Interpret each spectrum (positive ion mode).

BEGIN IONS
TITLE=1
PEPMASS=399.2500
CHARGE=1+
199.0729 999 C6H16O5P+
299.1617 323 C12H28O6P+ (piece *OP(=O)(OCCOCCCC)OCCOCCCC)
143.0104 132 C2H8O5P+
101.0959 98 C6H13O+ (piece *CCOCCCC)
98.9839 50 H4O4P+
296.2945 45
243.0990 40 C8H20O6P+
381.3151 36
124.9999 35 C2H6O4P+
267.1202 30
123.0414 24
END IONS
Putatively Tri(butoxyethyl)phosphate (C18H39O7P, [M+H]+): CCCCOCCOP(=O)(OCCOCCCC)OCCOCCCC. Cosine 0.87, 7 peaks. Observed at 7.2 min.

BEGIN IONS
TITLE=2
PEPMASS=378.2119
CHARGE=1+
99.0437 999 C5H7O2+
97.0646 753 C6H9O+
141.0910 473 C8H13O2+
115.0751 427 C6H11O2+
131.0704 412 C6H11O3+
123.0803 376 C8H11O+
142.0989 368
113.0594 343 C6H9O2+
101.0596 340 C5H9O2+
111.0800 295 C7H11O+
109.1010 252 C8H13+
95.0853 250 C7H11+
360.2989 215
137.0960 204 C9H13O+
235.0233 150
91.9678 141
327.2430 124
END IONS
Best formula C17H28O8 as [M+NH4]+; not identified further. Observed at 7.2 min.

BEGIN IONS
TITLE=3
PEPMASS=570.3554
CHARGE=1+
184.0734 999 C5H15NO4P+
104.1069 479 C5H14NO+
570.3563 152 C30H53NO7P+ (precursor)
552.3455 92 C30H51NO6P+ loss of H2O
511.2704 49
510.2673 41
133.0860 38
258.1102 23
END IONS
LPC 22:5, C30H52NO7P, [M+H]+; lysophosphatidylcholine by its class-specific fragments. Observed at 7.3 min.

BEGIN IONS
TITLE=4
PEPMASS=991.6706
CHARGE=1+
184.0735 999 C5H15NO4P+
496.3405 852
104.1069 592 C5H14NO+
497.3437 425
478.3299 153
479.3330 77
185.0771 73
105.1101 43
258.1104 31
313.2742 25
124.9999 22
498.3463 21
END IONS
Composition C48H101N2O14P2+; not identified further. (p = 0.98). Observed at 7.5 min.

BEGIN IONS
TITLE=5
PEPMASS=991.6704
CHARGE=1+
496.3397 999 C24H51NO7P+
184.0732 872 C5H15NO4P+
104.1068 530 C5H14NO+
478.3289 170 C24H49NO6P+
313.2737 27
258.1101 25
END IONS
Composition C48H101N2O14P2+; not identified further. (p = 0.99). Observed at 7.7 min.

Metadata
Sample origin: Homo sapiens
Instrument: LTQ Velos ETD
Preparation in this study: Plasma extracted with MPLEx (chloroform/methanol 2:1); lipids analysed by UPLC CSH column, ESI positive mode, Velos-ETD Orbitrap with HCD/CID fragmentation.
Material: blood plasma
Method: LC-MS/MS lipidomics, positive mode
Data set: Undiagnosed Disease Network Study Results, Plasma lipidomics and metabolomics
